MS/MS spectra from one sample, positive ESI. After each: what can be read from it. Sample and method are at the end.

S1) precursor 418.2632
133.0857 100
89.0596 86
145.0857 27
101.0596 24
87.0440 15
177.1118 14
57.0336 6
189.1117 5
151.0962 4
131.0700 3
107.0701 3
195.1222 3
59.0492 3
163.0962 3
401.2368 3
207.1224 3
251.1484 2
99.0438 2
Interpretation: Ion C17H40NO10+, likely [M+NH4]+ of C17H36O10; structure open. (p = 0.99). RT 11.4 min.
Peak formulas, by exact mass: 189.1117: C9H17O4+; 177.1118: C8H17O4+; 151.0962: C6H15O4+; 145.0857: C7H13O3+; 133.0857: C6H13O3+; 101.0596: C5H9O2+; 89.0596: C4H9O2+; 87.0440: C4H7O2+; 57.0336: C3H5O+
Structure candidates for C17H36O10 [M+NH4]+, most likely first: OCCOCCOCCOCCOCCOCC(O)COCCOCCO (in silico) 0.08; OCCOCCOCCOCCOCC(O)COCCOCCOCCO (in silico) 0.07; none of these 0.85

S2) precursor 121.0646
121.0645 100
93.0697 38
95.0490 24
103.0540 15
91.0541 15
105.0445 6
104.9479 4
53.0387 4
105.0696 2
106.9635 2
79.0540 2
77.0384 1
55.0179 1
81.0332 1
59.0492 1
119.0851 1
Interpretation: Composition C8H9O+; not identified further. (p = 1.00). RT 11.7 min.
Peak formulas, by exact mass: 121.0645: C8H9O+ (precursor); 103.0540: C8H7+ loss of H2O; 95.0490: C6H7O+ loss of C2H2; 93.0697: C7H9+ loss of CO; 91.0541: C7H7+ loss of CH2O; 79.0540: C6H7+ loss of C2H2O; 53.0387: C4H5+ loss of C4H4O

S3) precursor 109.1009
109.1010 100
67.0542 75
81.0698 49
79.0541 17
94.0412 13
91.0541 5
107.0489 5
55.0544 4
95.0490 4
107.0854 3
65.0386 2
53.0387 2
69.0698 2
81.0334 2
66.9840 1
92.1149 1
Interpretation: Composition C8H13+; not identified further. (p = 1.00). RT 11.5 min.
Peak formulas, by exact mass: 109.1010: C8H13+ (precursor); 81.0698: C6H9+ loss of C2H4; 79.0541: C6H7+ loss of C2H6; 67.0542: C5H7+ loss of C3H6; 55.0544: C4H7+ loss of C4H6

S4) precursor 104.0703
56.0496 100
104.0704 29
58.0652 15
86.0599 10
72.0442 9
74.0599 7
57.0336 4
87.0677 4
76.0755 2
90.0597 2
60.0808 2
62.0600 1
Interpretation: Composition C4H10NO2+; not identified further. (p = 1.00). RT 11.7 min.
Peak formulas, by exact mass: 104.0704: C4H10NO2+ (precursor); 86.0599: C4H8NO+ loss of H2O; 74.0599: C3H8NO+ loss of CH2O; 72.0442: C3H6NO+ loss of CH4O; 58.0652: C3H8N+ loss of CH2O2; 57.0336: C3H5O+ loss of CH5NO; 56.0496: C3H6N+ loss of CH4O2

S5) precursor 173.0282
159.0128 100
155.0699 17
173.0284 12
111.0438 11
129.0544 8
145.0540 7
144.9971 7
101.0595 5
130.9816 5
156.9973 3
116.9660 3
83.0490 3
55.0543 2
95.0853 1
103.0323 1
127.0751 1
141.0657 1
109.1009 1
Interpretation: No confident match or formula. RT 11.6 min.

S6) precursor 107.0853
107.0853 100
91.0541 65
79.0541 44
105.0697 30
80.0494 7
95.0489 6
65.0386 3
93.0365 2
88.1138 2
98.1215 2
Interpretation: Composition C8H11+; not identified further. (p = 1.00). RT 11.5 min.
Peak formulas, by exact mass: 107.0853: C8H11+ (precursor); 91.0541: C7H7+ loss of CH4; 79.0541: C6H7+ loss of C2H4; 65.0386: C5H5+ loss of C3H6
Structure candidates for C8H12O [M+H-H2O]+, most likely first: 2,5-dimethylcyclohexa-2,4-dien-1-ol, CC1=CC=C(C)C(O)C1 0.07; 1,5-dimethylcyclohexa-2,4-dien-1-ol, CC1=CC=CC(C)(O)C1 0.06; 1,4-dimethylcyclohexa-2,4-dien-1-ol, CC1=CCC(C)(O)C=C1 0.05; none of these 0.82

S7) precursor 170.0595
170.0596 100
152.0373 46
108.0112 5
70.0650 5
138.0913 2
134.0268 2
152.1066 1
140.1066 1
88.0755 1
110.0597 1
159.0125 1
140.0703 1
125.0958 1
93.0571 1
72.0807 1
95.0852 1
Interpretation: Not annotated. RT 11.5 min.

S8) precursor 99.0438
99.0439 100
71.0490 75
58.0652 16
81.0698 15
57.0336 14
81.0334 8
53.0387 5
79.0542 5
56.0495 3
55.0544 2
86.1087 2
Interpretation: Composition C5H7O2+; not identified further. (p = 1.00). RT 11.6 min.
Peak formulas, by exact mass: 99.0439: C5H7O2+ (precursor); 81.0334: C5H5O+ loss of H2O; 71.0490: C4H7O+ loss of CO; 57.0336: C3H5O+ loss of C2H2O; 53.0387: C4H5+ loss of CH2O2
Structure candidates, most likely first: Levulinic acid, CC(=O)CCC(=O)O as [M+H-H2O]+ 0.30; 2-methylbut-2-enedial, CC(C=O)=CC=O as [M+H]+ 0.05; alpha-Angelica lactone, CC1=CCC(=O)O1 as [M+H]+ 0.03; none of these 0.62

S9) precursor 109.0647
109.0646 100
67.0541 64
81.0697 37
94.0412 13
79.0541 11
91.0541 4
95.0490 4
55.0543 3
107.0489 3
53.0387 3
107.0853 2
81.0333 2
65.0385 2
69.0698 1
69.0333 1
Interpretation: Composition C7H9O+; not identified further. (p = 1.00). RT 11.5 min.
Peak formulas, by exact mass: 109.0646: C7H9O+ (precursor); 95.0490: C6H7O+ loss of CH2; 94.0412: C6H6O+•; 91.0541: C7H7+ loss of H2O; 81.0697: C6H9+ loss of CO; 79.0541: C6H7+ loss of CH2O; 67.0541: C5H7+ loss of C2H2O; 55.0543: C4H7+ loss of C3H2O; 53.0387: C4H5+ loss of C3H4O

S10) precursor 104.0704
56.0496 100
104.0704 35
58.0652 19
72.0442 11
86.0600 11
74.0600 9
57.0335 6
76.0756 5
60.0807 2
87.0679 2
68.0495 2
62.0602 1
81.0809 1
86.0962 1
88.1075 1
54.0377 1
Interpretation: Composition C4H10NO2+; not identified further. (p = 1.00). RT 11.5 min.
Peak formulas, by exact mass: 104.0704: C4H10NO2+ (precursor); 86.0600: C4H8NO+ loss of H2O; 76.0756: C3H10NO+ loss of CO; 74.0600: C3H8NO+ loss of CH2O; 72.0442: C3H6NO+ loss of CH4O; 58.0652: C3H8N+ loss of CH2O2; 57.0335: C3H5O+ loss of CH5NO; 56.0496: C3H6N+ loss of CH4O2

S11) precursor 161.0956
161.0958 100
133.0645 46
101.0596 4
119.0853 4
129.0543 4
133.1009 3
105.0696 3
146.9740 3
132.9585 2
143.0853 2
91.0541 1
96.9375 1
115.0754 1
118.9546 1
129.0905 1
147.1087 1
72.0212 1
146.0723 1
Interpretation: Composition C11H13O+; not identified further. (p = 1.00). RT 11.5 min.
Peak formulas, by exact mass: 161.0958: C11H13O+ (precursor); 143.0853: C11H11+ loss of H2O; 133.1009: C10H13+ loss of CO; 133.0645: C9H9O+ loss of C2H4; 119.0853: C9H11+ loss of C2H2O; 105.0696: C8H9+ loss of C3H4O

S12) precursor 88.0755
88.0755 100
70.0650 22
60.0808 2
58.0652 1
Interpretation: Ion C4H10NO+, likely [M+H]+ of C4H9NO; structure open. (p = 0.94). RT 11.5 min.
Peak formulas, by exact mass: 88.0755: C4H10NO+ (precursor); 70.0650: C4H8N+ loss of H2O; 60.0808: C3H10N+ loss of CO
Structure candidates for C4H9NO [M+H]+, most likely first: 3-ethylaziridin-2-ol, CCC1NC1O 0.26; 2-(1-Aziridinyl)ethanol, OCCN1CC1 0.13; 3-aminobut-3-en-2-ol, C=C(N)C(C)O 0.09; none of these 0.52

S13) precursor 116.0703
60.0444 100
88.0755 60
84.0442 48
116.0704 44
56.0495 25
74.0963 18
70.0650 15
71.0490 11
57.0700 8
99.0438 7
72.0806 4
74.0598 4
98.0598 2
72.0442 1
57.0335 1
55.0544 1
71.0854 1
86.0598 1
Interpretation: Composition C5H10NO2+; not identified further. (p = 1.00). RT 11.5 min.
Peak formulas, by exact mass: 116.0704: C5H10NO2+ (precursor); 99.0438: C5H7O2+ loss of NH3; 88.0755: C4H10NO+ loss of CO; 84.0442: C4H6NO+ loss of CH4O; 74.0598: C3H8NO+ loss of C2H2O; 72.0806: C4H10N+ loss of CO2; 71.0490: C4H7O+ loss of CH3NO; 70.0650: C4H8N+ loss of CH2O2; 60.0444: C2H6NO+ loss of C3H4O; 57.0700: C4H9+ loss of CHNO2; 56.0495: C3H6N+ loss of C2H4O2

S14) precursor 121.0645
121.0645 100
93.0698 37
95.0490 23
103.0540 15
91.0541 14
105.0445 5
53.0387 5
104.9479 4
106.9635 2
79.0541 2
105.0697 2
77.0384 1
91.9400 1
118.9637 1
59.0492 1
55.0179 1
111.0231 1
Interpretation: Composition C8H9O+; not identified further. (p = 1.00). RT 11.5 min.
Peak formulas, by exact mass: 121.0645: C8H9O+ (precursor); 103.0540: C8H7+ loss of H2O; 95.0490: C6H7O+ loss of C2H2; 93.0698: C7H9+ loss of CO; 91.0541: C7H7+ loss of CH2O; 79.0541: C6H7+ loss of C2H2O; 53.0387: C4H5+ loss of C4H4O

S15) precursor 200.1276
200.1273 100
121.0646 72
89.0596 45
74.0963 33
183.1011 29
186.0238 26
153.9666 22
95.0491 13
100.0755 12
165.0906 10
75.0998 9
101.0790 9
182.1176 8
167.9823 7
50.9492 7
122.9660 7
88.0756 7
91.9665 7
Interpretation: Composition C10H18NO3+; not identified further. Likely class: Phenol ethers. (p = 0.99). RT 11.3 min.
Peak formulas, by exact mass: 200.1273: C10H18NO3+ (precursor); 183.1011: C10H15O3+ loss of NH3; 182.1176: C10H16NO2+ loss of H2O; 165.0906: C10H13O2+ loss of H2O + NH3; 121.0646: C8H9O+ loss of C2H9NO2; 95.0491: C6H7O+; 89.0596: C4H9O2+

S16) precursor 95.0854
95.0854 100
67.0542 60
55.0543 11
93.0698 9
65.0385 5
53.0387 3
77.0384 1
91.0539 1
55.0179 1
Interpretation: Composition C7H11+; not identified further. (p = 1.00). RT 11.7 min.
Peak formulas, by exact mass: 95.0854: C7H11+ (precursor); 67.0542: C5H7+ loss of C2H4; 65.0385: C5H5+ loss of C2H6; 55.0543: C4H7+ loss of C3H4; 53.0387: C4H5+ loss of C3H6

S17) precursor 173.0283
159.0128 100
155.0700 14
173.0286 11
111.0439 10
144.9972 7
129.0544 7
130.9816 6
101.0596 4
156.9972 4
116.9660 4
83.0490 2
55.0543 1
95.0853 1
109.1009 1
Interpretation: No annotation. RT 11.4 min.

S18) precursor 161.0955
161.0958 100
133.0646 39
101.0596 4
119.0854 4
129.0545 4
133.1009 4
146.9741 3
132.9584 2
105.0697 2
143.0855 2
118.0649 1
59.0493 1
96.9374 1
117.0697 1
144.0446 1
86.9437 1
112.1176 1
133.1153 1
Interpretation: Composition C11H13O+; not identified further. (p = 1.00). RT 11.7 min.
Peak formulas, by exact mass: 161.0958: C11H13O+ (precursor); 143.0855: C11H11+ loss of H2O; 133.1009: C10H13+ loss of CO; 133.0646: C9H9O+ loss of C2H4; 119.0854: C9H11+ loss of C2H2O; 105.0697: C8H9+ loss of C3H4O

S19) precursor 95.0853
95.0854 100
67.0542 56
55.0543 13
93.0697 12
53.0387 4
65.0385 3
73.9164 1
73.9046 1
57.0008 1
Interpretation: Composition C7H11+; not identified further. May be an in-source fragment. (p = 1.00). RT 11.4 min.
Peak formulas, by exact mass: 95.0854: C7H11+ (precursor); 67.0542: C5H7+ loss of C2H4; 65.0385: C5H5+ loss of C2H6; 55.0543: C4H7+ loss of C3H4; 53.0387: C4H5+ loss of C3H6

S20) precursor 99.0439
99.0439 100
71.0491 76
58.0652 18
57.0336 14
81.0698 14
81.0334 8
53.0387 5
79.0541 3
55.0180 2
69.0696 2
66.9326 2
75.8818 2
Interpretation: Composition C5H7O2+; not identified further. (p = 1.00). RT 11.3 min.
Peak formulas, by exact mass: 99.0439: C5H7O2+ (precursor); 81.0334: C5H5O+ loss of H2O; 71.0491: C4H7O+ loss of CO; 57.0336: C3H5O+ loss of C2H2O; 53.0387: C4H5+ loss of CH2O2
Structure candidates, most likely first: Levulinic acid, CC(=O)CCC(=O)O as [M+H-H2O]+ 0.30; 2-methylbut-2-enedial, CC(C=O)=CC=O as [M+H]+ 0.05; alpha-Angelica lactone, CC1=CCC(=O)O1 as [M+H]+ 0.03; none of these 0.62

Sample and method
Acquired on: Q Exactive HF
Material: river surface water
Extract: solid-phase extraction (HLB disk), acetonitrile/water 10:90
Method: LC-HRMS Q Exactive HF, positive mode
Setting: river, Luxembourg monitoring
Dataset: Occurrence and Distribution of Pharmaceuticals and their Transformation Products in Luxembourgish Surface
